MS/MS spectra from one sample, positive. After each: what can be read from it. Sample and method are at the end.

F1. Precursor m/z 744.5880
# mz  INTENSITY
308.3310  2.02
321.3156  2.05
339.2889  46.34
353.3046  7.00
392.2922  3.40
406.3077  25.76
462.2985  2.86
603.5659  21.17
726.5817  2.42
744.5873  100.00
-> C42H83NO7P+; most likely C42H82NO7P as [M+H]+. No structure assigned. Likely class: Glycerophospholipids. tR 8.0 min.
Fragment ions: 308.3310 C21H42N+; 321.3156 C22H41O+; 339.2889 C21H39O3+; 353.3046 C22H41O3+; 392.2922 C20H43NO4P+; 406.3077 C21H45NO4P+; 462.2985 C23H45NO6P+; 726.5817 C42H81NO6P+ (H2O lost); 744.5873 precursor

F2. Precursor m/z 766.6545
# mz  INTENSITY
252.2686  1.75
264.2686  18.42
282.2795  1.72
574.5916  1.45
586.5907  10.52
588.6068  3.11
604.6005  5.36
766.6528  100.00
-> Ion formula C46H88NO7+; adduct and structure open. tR 7.8 min.
Fragment ions: 252.2686 C17H34N+; 264.2686 C18H34N+; 282.2795 C18H36NO+; 574.5916 C39H76NO+; 586.5907 C40H76NO+; 588.6068 C40H78NO+; 604.6005 C40H78NO2+; 766.6528 precursor

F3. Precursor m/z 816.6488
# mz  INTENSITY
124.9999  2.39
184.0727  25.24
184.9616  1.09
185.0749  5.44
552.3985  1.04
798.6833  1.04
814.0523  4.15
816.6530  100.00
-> Fragments are those of a phosphatidylcholine. Mass fits PC 38:1, C46H90NO8P, as [M+H]+. tR 8.0 min.
Fragment ions: 124.9999 C2H6O4P+; 184.0727 C5H15NO4P+; 816.6530 precursor

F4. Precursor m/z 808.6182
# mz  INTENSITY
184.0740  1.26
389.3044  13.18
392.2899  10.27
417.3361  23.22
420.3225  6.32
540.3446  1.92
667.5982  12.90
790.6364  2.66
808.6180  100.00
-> Ion formula C47H87NO7P+; adduct and structure open. Likely class: Glycerophospholipids. tR 8.1 min.
Fragment ions: 184.0740 C5H15NO4P+; 389.3044 C25H41O3+; 392.2899 C20H43NO4P+; 417.3361 C27H45O3+; 420.3225 C22H47NO4P+; 540.3446 C29H51NO6P+; 808.6180 precursor

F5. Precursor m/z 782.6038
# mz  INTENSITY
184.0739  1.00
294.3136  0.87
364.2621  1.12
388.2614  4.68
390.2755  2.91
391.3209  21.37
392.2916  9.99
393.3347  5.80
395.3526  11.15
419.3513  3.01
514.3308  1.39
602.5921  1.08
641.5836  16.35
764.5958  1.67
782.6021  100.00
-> C45H85NO7P+; most likely C45H84NO7P as [M+H]+. No structure assigned. Likely class: Glycerophospholipids. tR 7.9 min.
Fragment ions: 184.0739 C5H15NO4P+; 390.2755 C20H41NO4P+; 391.3209 C25H43O3+; 392.2916 C20H43NO4P+; 393.3347 C25H45O3+; 395.3526 C25H47O3+; 419.3513 C27H47O3+; 514.3308 C27H49NO6P+; 641.5836 C43H77O3+; 764.5958 C45H83NO6P+ (H2O lost); 782.6021 precursor

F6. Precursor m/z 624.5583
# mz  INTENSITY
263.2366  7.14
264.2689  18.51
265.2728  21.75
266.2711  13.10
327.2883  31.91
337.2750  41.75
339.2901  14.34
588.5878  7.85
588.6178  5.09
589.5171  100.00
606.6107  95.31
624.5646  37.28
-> C38H74NO5+; most likely C38H70O5 as [M+NH4]+. No structure assigned. Likely class: Glycerolipids. tR 7.8 min.
Fragment ions: 263.2366 C18H31O+; 264.2689 C18H34N+; 327.2883 C20H39O3+; 337.2750 C21H37O3+; 339.2901 C21H39O3+; 589.5171 C38H69O4+ (H2O + NH3 lost)

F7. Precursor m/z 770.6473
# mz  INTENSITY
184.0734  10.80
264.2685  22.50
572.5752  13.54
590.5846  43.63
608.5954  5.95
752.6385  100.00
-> C45H88NO8+; most likely C45H87NO8 as [M+H]+. No structure assigned. Likely class: Sphingolipids. tR 7.6 min.
Fragment ions: 184.0734 C9H12O4+•; 264.2685 C18H34N+; 572.5752 C39H74NO+; 590.5846 C39H76NO2+; 608.5954 C39H78NO3+; 752.6385 C45H86NO7+ (H2O lost)

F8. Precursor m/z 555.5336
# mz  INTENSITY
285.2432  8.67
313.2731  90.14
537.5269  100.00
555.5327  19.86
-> Ion formula C35H71O4+; adduct and structure open. Likely class: Glycerolipids. tR 7.4 min.
Fragment ions: 285.2432 C17H33O3+; 313.2731 C19H37O3+; 537.5269 C35H69O3+ (H2O lost); 555.5327 precursor

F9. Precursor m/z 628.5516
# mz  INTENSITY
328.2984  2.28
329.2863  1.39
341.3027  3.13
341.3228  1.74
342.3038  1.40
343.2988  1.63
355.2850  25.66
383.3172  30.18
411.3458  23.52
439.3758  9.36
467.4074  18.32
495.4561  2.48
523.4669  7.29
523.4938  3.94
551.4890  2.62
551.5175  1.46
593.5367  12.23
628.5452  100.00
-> Precursor ion composition C37H74NO6+; no structure assigned. tR 8.2 min.
Fragment ions: 328.2984 C23H38N+; 329.2863 C23H37O+; 341.3228 C25H41+; 343.2988 C24H39O+; 355.2850 C21H39O4+; 383.3172 C23H43O4+; 411.3458 C25H47O4+; 439.3758 C27H51O4+; 467.4074 C29H55O4+; 495.4561 C35H59O+; 628.5452 precursor

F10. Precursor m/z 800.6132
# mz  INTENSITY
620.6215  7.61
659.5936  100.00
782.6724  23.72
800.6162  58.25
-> [M+H]+ of PE 40:2, C45H86NO8P (rule-based lipid annotation). tR 8.0 min.

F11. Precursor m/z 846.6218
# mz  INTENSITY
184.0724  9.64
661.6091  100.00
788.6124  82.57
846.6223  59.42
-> PS 40:1, C46H88NO10P, [M+H]+; phosphatidylserine by its class-specific fragments. tR 7.5 min.
Fragment ions: 788.6124 C44H87NO8P+ (C2H2O2 lost); 846.6223 precursor

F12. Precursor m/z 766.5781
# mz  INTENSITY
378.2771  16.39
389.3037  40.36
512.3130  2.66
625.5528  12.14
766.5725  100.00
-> Ion formula C44H81NO7P+; adduct and structure open. Likely class: Glycerophospholipids. tR 7.4 min.
Fragment ions: 389.3037 C25H41O3+; 512.3130 C27H47NO6P+; 625.5528 C42H73O3+; 766.5725 precursor

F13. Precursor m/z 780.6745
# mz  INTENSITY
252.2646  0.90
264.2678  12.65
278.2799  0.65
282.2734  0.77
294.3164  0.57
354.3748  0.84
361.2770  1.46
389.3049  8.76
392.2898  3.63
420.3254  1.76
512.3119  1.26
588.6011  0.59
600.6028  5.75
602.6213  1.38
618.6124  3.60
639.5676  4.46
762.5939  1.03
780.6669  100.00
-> C47H90NO7+; most likely C47H91NO8 as [M+H-H2O]+. No structure assigned. tR 8.0 min.
Fragment ions: 264.2678 C18H34N+; 294.3164 C20H40N+; 354.3748 C23H48NO+; 361.2770 C26H35N+•; 389.3049 C25H41O3+; 392.2898 C24H40O4+•; 420.3254 C29H42NO+; 602.6213 C41H80NO+; 618.6124 C45H78+•; 780.6669 precursor

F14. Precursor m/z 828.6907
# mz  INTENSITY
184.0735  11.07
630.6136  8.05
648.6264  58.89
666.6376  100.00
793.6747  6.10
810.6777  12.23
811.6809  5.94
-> C48H94NO9+; most likely C48H93NO9 as [M+H]+. No structure assigned. Likely class: Sphingolipids. tR 7.9 min.
Fragment ions: 184.0735 C9H12O4+•; 648.6264 C42H82NO3+; 666.6376 C42H84NO4+; 810.6777 C48H92NO8+ (H2O lost)

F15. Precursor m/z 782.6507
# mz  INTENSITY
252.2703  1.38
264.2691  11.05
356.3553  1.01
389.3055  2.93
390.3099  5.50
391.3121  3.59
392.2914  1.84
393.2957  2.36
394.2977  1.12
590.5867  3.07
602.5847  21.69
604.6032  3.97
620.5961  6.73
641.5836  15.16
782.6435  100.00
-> HexCer 18:1;O2/22:1, C46H87NO8, [M+H]+; hexosylceramide by its class-specific fragments. Double-bond positions are not determined. tR 7.7 min.
Fragment ions: 252.2703 C17H34N+; 264.2691 C18H34N+; 356.3553 C22H46NO2+; 389.3055 C25H41O3+; 590.5867 C39H76NO2+; 602.5847 C40H76NO2+; 604.6032 C40H78NO2+; 620.5961 C40H78NO3+; 641.5836 C43H77O3+; 782.6435 precursor

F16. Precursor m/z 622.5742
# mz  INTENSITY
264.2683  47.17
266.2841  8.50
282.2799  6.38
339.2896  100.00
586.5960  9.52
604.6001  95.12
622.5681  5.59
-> Ion formula C39H76NO4+; adduct and structure open. Likely class: Glycerolipids. tR 8.4 min.
Fragment ions: 264.2683 C18H34N+; 266.2841 C18H36N+; 282.2799 C18H36NO+; 339.2896 C21H39O3+

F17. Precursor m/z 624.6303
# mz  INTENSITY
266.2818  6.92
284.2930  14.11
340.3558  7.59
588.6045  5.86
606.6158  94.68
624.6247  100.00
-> [M+H]+ of Cer 40:0;O2, C40H81NO3; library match, given at the level the spectrum supports. Belongs to ceramide. tR 8.0 min.
Fragment ions: 284.2930 C18H38NO+; 340.3558 C22H46NO+; 588.6045 C40H78NO+ (2 H2O lost); 606.6158 C40H80NO2+ (H2O lost); 624.6247 precursor

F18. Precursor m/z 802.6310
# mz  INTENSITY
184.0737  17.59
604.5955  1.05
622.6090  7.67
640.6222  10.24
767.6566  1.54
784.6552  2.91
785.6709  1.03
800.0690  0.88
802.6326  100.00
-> Fragments are those of a phosphatidylcholine. Mass fits PC 37:1, C45H88NO8P, as [M+H]+. Sum composition; the individual chains are not resolved. tR 7.8 min.
Fragment ions: 184.0737 C5H15NO4P+; 640.6222 C40H82NO4+; 802.6326 precursor

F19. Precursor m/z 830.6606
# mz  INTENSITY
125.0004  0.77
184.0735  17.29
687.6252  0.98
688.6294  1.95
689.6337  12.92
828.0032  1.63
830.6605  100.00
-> Ion formula C47H93NO8P+; adduct and structure open. Likely class: Glycerophospholipids. tR 8.4 min.
Fragment ions: 125.0004 C2H6O4P+; 184.0735 C5H15NO4P+; 830.6605 precursor

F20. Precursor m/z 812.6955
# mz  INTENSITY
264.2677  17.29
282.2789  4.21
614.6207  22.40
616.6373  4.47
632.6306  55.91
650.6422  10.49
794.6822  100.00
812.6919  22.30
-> Ion formula C48H94NO8+; adduct and structure open. Likely class: Sphingolipids. tR 8.4 min.
Fragment ions: 264.2677 C18H34N+; 282.2789 C18H36NO+; 614.6207 C42H80NO+; 616.6373 C42H82NO+; 632.6306 C42H82NO2+; 650.6422 C42H84NO3+; 794.6822 C48H92NO7+ (H2O lost); 812.6919 precursor

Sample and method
Sample origin: Mus musculus
Genotype: db/m
Enos background: +/+
Material: sciatic nerve
Health: control
Title: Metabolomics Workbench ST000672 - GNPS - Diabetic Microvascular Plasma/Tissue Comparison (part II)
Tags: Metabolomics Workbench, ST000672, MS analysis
